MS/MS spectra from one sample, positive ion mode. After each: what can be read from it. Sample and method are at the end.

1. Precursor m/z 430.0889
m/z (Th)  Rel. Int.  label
137.0054  35  C7H5OS+
161.0710  3
205.0428  75  C10H9N2OS+
208.0425  100  C10H10NO2S+
412.0784  5  C20H18N3O3S2+ (H2O lost)
430.0888  5  C20H20N3O4S2+ precursor
What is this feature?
Ion C20H20N3O4S2+, likely [M+H]+ of C20H19N3O4S2; structure open. Retention 3.5 min.

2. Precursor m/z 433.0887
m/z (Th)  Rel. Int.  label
97.0105  10  C5H5S+
121.0281  11  C7H5O2+
146.0600  6  C9H8NO+
158.9928  5  C6H7OS2+
174.0545  31  C10H8NO2+
208.0429  29  C10H10NO2S+
216.0468  21  C12H10NOS+
260.0225  7
278.0302  45  C13H12NO2S2+
295.0565  11  C13H15N2O2S2+
296.0401  46  C13H14NO3S2+
313.0668  100  C13H17N2O3S2+
416.0609  15  C20H18NO5S2+ (NH3 lost)
433.0883  32  C20H21N2O5S2+ precursor
Which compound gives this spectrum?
Ion C20H21N2O5S2+, likely [M+H]+ of C20H20N2O5S2; structure open. Retention 3.4 min.

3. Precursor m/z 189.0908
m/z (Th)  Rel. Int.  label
91.0542  11  C7H7+ (C5H6O2 lost)
105.0334  10  C7H5O+ (C5H8O lost)
105.0696  3
107.0855  4  C8H11+ (C4H2O2 lost)
128.0619  13  C10H8+•
129.0696  44  C10H9+ (C2H4O2 lost)
135.1167  3
143.0854  100  C11H11+ (CH2O2 lost)
145.0645  19  C10H9O+ (C2H4O lost)
153.0697  81  C12H9+ (2 H2O lost)
161.0599  6  C10H9O2+ (C2H4 lost)
161.0960  28  C11H13O+ (CO lost)
171.0801  31  C12H11O+ (H2O lost)
189.0883  36
Identity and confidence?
Composition C12H13O2+; not identified further. Retention 2.2 min.

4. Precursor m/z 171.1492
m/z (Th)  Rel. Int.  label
83.0855  13  C6H11+ (C3H8N2O lost)
88.9526  18
89.0709  76  C3H9N2O+ (C6H10 lost)
106.9632  2
171.1491  100  C9H19N2O+ precursor
Best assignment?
Ion C9H19N2O+, likely [M+H]+ of C9H18N2O; structure open. Retention 2.8 min.
Structure candidates for C9H18N2O [M+H]+, most likely first: 2-amino-N-cyclohexylpropanamide, CC(N)C(=O)NC1CCCCC1 (0.08); 2-(methylamino)-N-(1-methylcyclopentyl)acetamide, CNCC(=O)NC1(C)CCCC1 (0.04); 1-Cyclohexyl-3-ethylurea, CCNC(=O)NC1CCCCC1 (0.04); none of these (0.84)

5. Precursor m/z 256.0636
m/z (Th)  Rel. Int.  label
86.9898  16  C3H3OS+
119.0160  16  C4H7O2S+
120.0443  40  C7H6NO+
150.0370  3
178.0319  100  C9H8NOS+ (C2H6O3 lost)
206.0268  92  C10H8NO2S+ (CH6O2 lost)
220.0429  2
224.0374  33  C10H10NO3S+ (CH4O lost)
238.0529  35  C11H12NO3S+ (H2O lost)
256.0633  30  C11H14NO4S+ precursor
Which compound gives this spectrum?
Ion C11H14NO4S+, likely [M+H]+ of C11H13NO4S; structure open. Retention 3.0 min.

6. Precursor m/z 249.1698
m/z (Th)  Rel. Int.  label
75.0443  22  C3H7O2+
97.0648  30  C6H9O+
115.0753  100  C6H11O2+
117.0910  12  C6H13O2+
133.0860  5  C6H13O3+
What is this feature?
Ion C12H25O5+, likely [M+H]+ of C12H24O5; structure open. Retention 2.3 min.

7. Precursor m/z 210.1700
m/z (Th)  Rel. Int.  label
86.9559  5
117.0908  100  C6H13O2+ (C3H11NO2 lost)
151.0379  5
168.0767  7
192.1018  7
193.1432  46  C9H21O4+ (NH3 lost)
What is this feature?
Ion C9H24NO4+, likely [M+NH4]+ of C9H20O4; structure open. Likely class: Organooxygen compounds. Retention 1.8 min.
Structure candidates for C9H20O4 [M+NH4]+, most likely first: 1-[2-(2-hydroxypropoxy)propoxy]propan-2-ol, CC(O)COCC(C)OCC(C)O (0.12); 3-[3-(3-hydroxypropoxy)propoxy]propan-1-ol, OCCCOCCCOCCCO (0.08); none of these (0.80)

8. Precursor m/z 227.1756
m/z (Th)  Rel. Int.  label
79.0543  1  C6H7+
90.9767  3
96.0807  21  C6H10N+
97.0648  1  C6H9O+
101.8542  1
103.1176  1
107.1277  1
113.1071  3  C6H13N2+
114.0913  14  C6H12NO+
192.9566  1
208.1827  1
209.1648  21  C12H21N2O+ (H2O lost)
227.1753  100  C12H23N2O2+ precursor
What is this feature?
Composition C12H23N2O2+; not identified further. Retention 1.0 min.

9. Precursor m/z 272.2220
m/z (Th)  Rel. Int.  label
81.0699  14  C6H9+
95.0855  9  C7H11+
97.0645  10  C6H9O+
107.0854  9  C8H11+
109.1009  17  C8H13+
127.1118  21  C8H15O+
194.1903  20  C13H24N+ (C2H6O3 lost)
195.1745  9  C13H23O+ (C2H7NO2 lost)
208.2059  38  C14H26N+ (CH2O2 + H2O lost)
209.1904  11  C14H25O+ (CH5NO2 lost)
236.2006  19  C15H26NO+ (2 H2O lost)
237.1850  48  C15H25O2+ (H2O + NH3 lost)
254.2112  100  C15H28NO2+ (H2O lost)
272.2216  61  C15H30NO3+ precursor
Identity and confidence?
Ion C15H30NO3+, likely [M+H]+ of C15H29NO3; structure open. Retention 3.5 min.

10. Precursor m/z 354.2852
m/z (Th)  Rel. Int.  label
92.9862  2
117.0910  100  C6H13O2+
136.0231  3
138.9067  2
175.1334  27  C9H19O3+
193.1429  6  C9H21O4+
309.2263  52  C15H33O6+ (C2H7N lost)
311.3120  3
Annotation?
Ion C17H40NO6+, likely [M+NH4]+ of C17H36O6; structure open. Likely class: Organooxygen compounds. Retention 2.8 min.
Structure candidates for C17H36O6 [M+NH4]+, most likely first: CCOCC(C)OCC(C)OCC(C)OCC(C)OCC(C)O (0.43); CCOC(C)COC(C)COC(C)COC(C)COC(C)CO (0.11); CCOCCCOCCCOCCCOCCCOCCCO (in silico) (0.03); none of these (0.43)

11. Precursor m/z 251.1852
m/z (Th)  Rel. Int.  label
99.0804  6  C6H11O+
101.0962  2
117.0909  100  C6H13O2+
135.1014  4
175.1328  11  C9H19O3+ (C3H8O2 lost)
193.1432  2
251.1850  14  C12H27O5+ precursor
What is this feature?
Composition C12H27O5+; not identified further. Likely class: Organooxygen compounds. Retention 2.4 min.

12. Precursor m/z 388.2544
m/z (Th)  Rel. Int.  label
89.0597  100  C4H9O2+ (*CCOCCO)
133.0858  61  C6H13O3+ (*CCOCCOCCO)
177.1118  20  C8H17O4+ (*CCOCCOCCOCCO)
279.0376  2
283.1759  3
327.2007  2
365.0208  8
371.2276  25  C16H35O9+ (NH3 lost)
What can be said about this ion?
Best structure, with high confidence: Octaethylene glycol, OCCOCCOCCOCCOCCOCCOCCOCCO (C16H34O9, [M+NH4]+). Likely class: Organooxygen compounds. Retention 1.9 min.
Structure candidates for C16H34O9 [M+NH4]+, most likely first: Octaethylene glycol, OCCOCCOCCOCCOCCOCCOCCOCCO (0.91); none of these (0.09)

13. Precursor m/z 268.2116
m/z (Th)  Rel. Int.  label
99.0804  4  C6H11O+
117.0910  100  C6H13O2+
127.9757  4
175.1332  19  C9H19O3+ (C3H11NO2 lost)
251.1852  67  C12H27O5+ (NH3 lost)
What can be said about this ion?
Ion C12H30NO5+, likely [M+NH4]+ of C12H26O5; structure open. Likely class: Organooxygen compounds. Retention 2.4 min.
Structure candidates for C12H26O5 [M+NH4]+, most likely first: 3-[3-[3-(3-hydroxypropoxy)propoxy]propoxy]propan-1-ol, OCCCOCCCOCCCOCCCO (0.22); CC(O)COCC(C)OC(C)COCC(C)O (0.10); CC(O)COC(C)COCC(C)OCC(C)O (0.03); none of these (0.65)

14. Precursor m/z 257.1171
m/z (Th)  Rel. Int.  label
129.0696  6  C10H9+
141.0695  48  C11H9+
154.0773  7
155.0856  37  C12H11+
169.0646  34  C12H9O+ (C4H8O2 lost)
169.1008  45  C13H13+ (C3H4O3 lost)
178.0775  16  C14H10+•
179.0853  52  C14H11+ (C2H6O3 lost)
183.0797  21  C13H11O+ (C3H6O2 lost)
193.1010  74  C15H13+ (CH2O2 + H2O lost)
197.0954  27  C14H13O+ (C2H4O2 lost)
211.1114  100  C15H15O+ (CH2O2 lost)
239.1064  93  C16H15O2+ (H2O lost)
257.1163  26  C16H17O3+ precursor
Best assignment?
Composition C16H17O3+; not identified further. Retention 3.3 min.

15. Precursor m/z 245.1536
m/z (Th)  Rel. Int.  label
79.0543  2
97.0647  3
128.0618  4
131.0855  8  C10H11+
143.0854  100  C11H11+
145.1009  11  C11H13+
167.0857  2
181.1010  2
183.1161  2
209.1323  18  C16H17+ (2 H2O lost)
227.1428  15  C16H19O+ (H2O lost)
245.1535  19  C16H21O2+ precursor
Identity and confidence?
Composition C16H21O2+; not identified further. Retention 3.1 min.

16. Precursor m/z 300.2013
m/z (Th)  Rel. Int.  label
87.0439  2
89.0597  100  C4H9O2+ (*CCOCCO)
133.0858  61  C6H13O3+ (*CCOCCOCCO)
177.1117  15
195.1221  4  C8H19O5+ (*OCCOCCOCCOCCO)
283.1747  46  C12H27O7+ (NH3 lost)
Identity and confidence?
Best structure, with high confidence: Hexaethylene glycol, OCCOCCOCCOCCOCCOCCO (C12H26O7, [M+NH4]+). Likely class: Organooxygen compounds. Retention 1.6 min.
Structure candidates for C12H26O7 [M+NH4]+, most likely first: Hexaethylene glycol, OCCOCCOCCOCCOCCOCCO (0.95); none of these (0.05)

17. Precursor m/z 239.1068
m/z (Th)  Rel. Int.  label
85.8664  5
89.0595  7
121.1012  9
123.0801  38  C8H11O+
139.1110  6
141.0697  18  C11H9+ (C5H6O2 lost)
169.0650  34  C12H9O+ (C4H6O lost)
169.1007  5  C13H13+ (C3H2O2 lost)
178.0773  25  C14H10+•
179.0854  95  C14H11+ (C2H4O2 lost)
193.1007  83  C15H13+ (CH2O2 lost)
197.0958  10  C14H13O+ (C2H2O lost)
211.1113  66  C15H15O+ (CO lost)
239.1060  100  C16H15O2+ precursor
Which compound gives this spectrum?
Composition C16H15O2+; not identified further. Retention 3.4 min.

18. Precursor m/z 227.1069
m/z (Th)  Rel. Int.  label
90.9764  11
97.0283  100  C5H5O2+
155.0853  21  C12H11+ (C3H4O2 lost)
157.0648  6  C11H9O+ (C4H6O lost)
165.0701  7  C13H9+ (C2H6O2 lost)
166.0774  10
167.0855  9  C13H11+ (C2H4O2 lost)
181.1010  18  C14H13+ (CH2O2 lost)
183.0802  15  C13H11O+ (C2H4O lost)
185.0960  14  C13H13O+ (C2H2O lost)
194.0724  9
199.1120  7  C14H15O+ (CO lost)
209.0960  27  C15H13O+ (H2O lost)
227.1065  7  C15H15O2+ precursor
Best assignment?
Composition C15H15O2+; not identified further. Retention 3.2 min.

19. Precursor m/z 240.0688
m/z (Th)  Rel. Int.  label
86.0601  4  C4H8NO+
103.0210  9  C4H7OS+
103.0541  4  C8H7+
107.0490  22  C7H7O+
112.0392  38  C5H6NO2+
120.0477  10  C4H10NOS+
121.0282  31  C7H5O2+
131.0490  15  C9H7O+
146.0598  13  C9H8NO+ (C2H6O2S lost)
174.0548  75  C10H8NO2+ (CH6OS lost)
206.0809  100  C11H12NO3+ (H2S lost)
208.0427  2
240.0687  15  C11H14NO3S+ precursor
What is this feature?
Ion C11H14NO3S+, likely [M+H]+ of C11H13NO3S; structure open. Retention 2.9 min.

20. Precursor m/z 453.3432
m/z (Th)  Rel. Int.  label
96.0806  15  C6H10N+
113.1072  7  C6H13N2+
114.0912  36  C6H12NO+
209.1647  40  C12H21N2O+
226.1913  12  C12H24N3O+
227.1752  7  C12H23N2O2+
228.1591  10  C12H22NO3+
321.2648  2
322.2487  38  C18H32N3O2+
339.2745  2
340.2598  6  C18H34N3O3+
435.3324  69  C24H43N4O3+ (H2O lost)
453.3430  100  C24H45N4O4+ precursor
Identity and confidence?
Composition C24H45N4O4+; not identified further. Likely class: Lactams. Retention 2.3 min.

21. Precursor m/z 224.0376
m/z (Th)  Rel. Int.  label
86.9898  4  C3H3OS+
105.0004  4  C3H5O2S+
113.9637  6
120.0442  73  C7H6NO+
141.9587  7
155.9744  3
159.9692  6
178.0319  46  C9H8NOS+ (CH2O2 lost)
206.0268  37
224.0374  100  C10H10NO3S+ precursor
Identity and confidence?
Tentative: Dihydroaeruginoic acid (C10H9NO3S, [M+H]+), O=C(O)C1CSC(c2ccccc2O)=N1, or a close isomer. Compound class: Organic acids and derivatives > Carboxylic acids and derivatives. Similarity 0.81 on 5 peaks. Retention 3.3 min.

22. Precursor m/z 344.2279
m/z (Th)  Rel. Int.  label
87.0439  3
89.0597  100  C4H9O2+ (*CCOCCO)
133.0858  69  C6H13O3+ (*CCOCCOCCO)
177.1116  17  C8H17O4+ (*CCOCCOCCOCCO)
221.1385  3
283.1742  2
327.2010  35  C14H31O8+ (NH3 lost)
Annotation?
Best structure, with high confidence: heptaethylene glycol, OCCOCCOCCOCCOCCOCCOCCO (C14H30O8, [M+NH4]+). Likely class: Organooxygen compounds. Retention 1.8 min.
Structure candidates for C14H30O8 [M+NH4]+, most likely first: heptaethylene glycol, OCCOCCOCCOCCOCCOCCOCCO (0.96); none of these (0.04)

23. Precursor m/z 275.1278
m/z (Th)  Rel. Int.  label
129.0696  33  C10H9+
133.0281  50  C8H5O2+
141.0698  20  C11H9+
143.0854  23  C11H11+
147.0807  21  C10H11O+
169.0646  91  C12H9O+
175.0752  100  C11H11O2+
193.1009  38  C15H13+ (CH6O4 lost)
197.0601  16  C13H9O2+ (C3H10O2 lost)
197.0953  15  C14H13O+ (C2H6O3 lost)
211.1115  94  C15H15O+ (CH2O2 + H2O lost)
212.1647  20
239.1064  78  C16H15O2+ (2 H2O lost)
257.1170  42  C16H17O3+ (H2O lost)
Best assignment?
Composition C16H19O4+; not identified further. Retention 3.4 min.

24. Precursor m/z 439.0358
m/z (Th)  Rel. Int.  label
120.0445  1
170.7938  1
190.0321  16
268.0229  7
303.0382  3
324.0262  2
326.0432  4
351.0373  10
369.0484  24
391.0148  27
393.0404  1
409.0252  15  C13H4F3N8O5+ (CH2O lost)
421.0253  40
439.0354  100  C14H6F3N8O6+ precursor
Identity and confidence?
Precursor ion composition C14H6F3N8O6+; no structure assigned. Retention 3.2 min.

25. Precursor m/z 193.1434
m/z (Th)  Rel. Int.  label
75.0441  3
99.0812  4  C6H11O+ (C3H10O3 lost)
101.0965  5  C6H13O+ (C3H8O3 lost)
117.0909  100  C6H13O2+ (C3H8O2 lost)
129.0199  4
190.0438  3
193.1427  14  C9H21O4+ precursor
Identity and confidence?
Ion C9H21O4+, likely [M+H]+ of C9H20O4; structure open. Likely class: Organooxygen compounds. Retention 1.8 min.

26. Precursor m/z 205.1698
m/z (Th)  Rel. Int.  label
148.1119  22  C10H14N+ (C3H7N lost)
148.9747  1
188.1432  13  C13H18N+ (NH3 lost)
205.1696  100  C13H21N2+ precursor
What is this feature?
Ion C13H21N2+, likely [M+H]+ of C13H20N2; structure open. Retention 2.3 min.

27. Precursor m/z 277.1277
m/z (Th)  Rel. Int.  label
105.0182  8  C3H5O4+
115.0388  2  C5H7O3+
129.0181  11  C5H5O4+
133.0494  17  C5H9O4+
139.0024  3
157.0145  3
157.0495  100  C7H9O4+
203.0912  3  C9H15O5+ (C3H6O2 lost)
What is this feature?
[M+H]+, C12H20O7, CCOC(=O)CC(O)(CC(=O)OCC)C(=O)OCC, Triethyl citrate [level 2]. Class: Organic acids and derivatives > Carboxylic acids and derivatives. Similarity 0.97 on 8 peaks. Retention 3.4 min.

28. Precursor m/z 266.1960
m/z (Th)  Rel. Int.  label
75.0443  11  C3H7O2+
97.0649  17  C6H9O+
115.0753  100  C6H11O2+
117.0910  11  C6H13O2+
133.0858  4  C6H13O3+
157.0496  7
173.1174  5  C9H17O3+ (C3H11NO2 lost)
231.1592  14  C12H23O4+ (H2O + NH3 lost)
249.1696  4
Which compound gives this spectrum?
Ion C12H28NO5+, likely [M+NH4]+ of C12H24O5; structure open. Retention 2.3 min.

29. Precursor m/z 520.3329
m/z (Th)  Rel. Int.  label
87.0442  10  C4H7O2+
89.0597  100  C4H9O2+ (*CCOCCO)
133.0859  65  C6H13O3+ (*CCOCCOCCO)
177.1119  16  C8H17O4+ (*CCOCCOCCOCCO)
221.1376  3  C10H21O5+ (*CCOCCOCCOCCOCCO)
453.9114  2
503.3061  9  C22H47O12+ (NH3 lost)
What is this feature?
C22H46O12, seen as [M+NH4]+. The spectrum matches undecaethylene glycol, OCCOCCOCCOCCOCCOCCOCCOCCOCCOCCOCCO (MSI level 2). Class: Organic oxygen compounds > Organooxygen compounds. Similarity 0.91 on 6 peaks. Retention 2.3 min.

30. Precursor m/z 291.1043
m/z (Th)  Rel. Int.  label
141.0696  12  C11H9+
166.0776  8
167.0856  15  C13H11+
173.0416  8  C11H9S+
179.0855  43  C14H11+
181.1010  100  C14H13+
193.1007  16  C15H13+ (CH6O3S lost)
195.0804  13  C14H11O+ (C2H8O2S lost)
195.1166  14  C15H15+ (CH4O3S lost)
205.1013  25  C16H13+ (H6O3S lost)
223.1116  34  C16H15O+ (H4O2S lost)
237.0733  21  C16H13S+ (3 H2O lost)
241.1220  34  C16H17O2+ (H2OS lost)
273.0933  8  C16H17O2S+ (H2O lost)
Best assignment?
Composition C16H19O3S+; not identified further. Retention 3.5 min.

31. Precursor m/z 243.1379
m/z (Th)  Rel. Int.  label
129.0698  22  C10H9+
141.0696  50  C11H9+
143.0853  43  C11H11+
155.0854  41  C12H11+ (C4H8O2 lost)
165.0698  14  C13H9+ (C3H10O2 lost)
169.1010  37  C13H13+ (C3H6O2 lost)
179.0854  20  C14H11+ (C2H8O2 lost)
181.1007  31  C14H13+ (C2H6O2 lost)
183.1166  87  C14H15+ (C2H4O2 lost)
197.0949  12  C14H13O+ (C2H6O lost)
197.1322  21  C15H17+ (CH2O2 lost)
207.1166  67  C16H15+ (2 H2O lost)
225.1272  100  C16H17O+ (H2O lost)
243.1375  35  C16H19O2+ precursor
What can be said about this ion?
Composition C16H19O2+; not identified further. Retention 3.0 min.

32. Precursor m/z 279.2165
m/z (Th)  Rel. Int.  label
80.9480  8
87.0804  100  C5H11O+
100.0214  11
145.1222  23  C8H17O2+
149.0231  6
219.0581  4
Which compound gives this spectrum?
Ion C14H31O5+, likely [M+H]+ of C14H30O5; structure open. Likely class: Organooxygen compounds. Retention 3.3 min.
Structure candidates for C14H30O5 [M+H]+, most likely first: CCOCC(C)OCC(C)OCC(C)OCC(C)O (0.26); 2-[2-[2-(2-ethoxypropoxy)propoxy]propoxy]propan-1-ol, CCOC(C)COC(C)COC(C)COC(C)CO (0.21); none of these (0.53)

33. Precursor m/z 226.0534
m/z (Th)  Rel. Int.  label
84.9598  12
120.0443  56  C7H6NO+
121.0283  11  C7H5O2+
143.9966  6
162.0073  14
178.0320  48  C9H8NOS+ (CH4O2 lost)
190.0319  5  C10H8NOS+ (2 H2O lost)
208.0426  100  C10H10NO2S+ (H2O lost)
226.0531  50  C10H12NO3S+ precursor
What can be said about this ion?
Ion C10H12NO3S+, likely [M+H]+ of C10H11NO3S; structure open. Retention 2.7 min.
Structure candidates for C10H11NO3S [M+H]+, most likely first: OCC1N=C(c2ccccc2O)SC1O (in silico) (0.05); Oc1ccccc1C1=NC(C(O)O)CS1 (in silico) (0.04); OCC1(O)CSC(c2ccccc2O)=N1 (in silico) (0.03); none of these (0.88)

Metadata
Organism: Pseudomonas
Acquired on: Q Exactive
Preparation in this study: Crude Pseudomonas extract fractionated by SPE (20-100%) and numbered chromatographic fractions; LC-MS/MS on a Q Exactive.
Run details: fraction: 12
Study: Fractions Pseudomonas
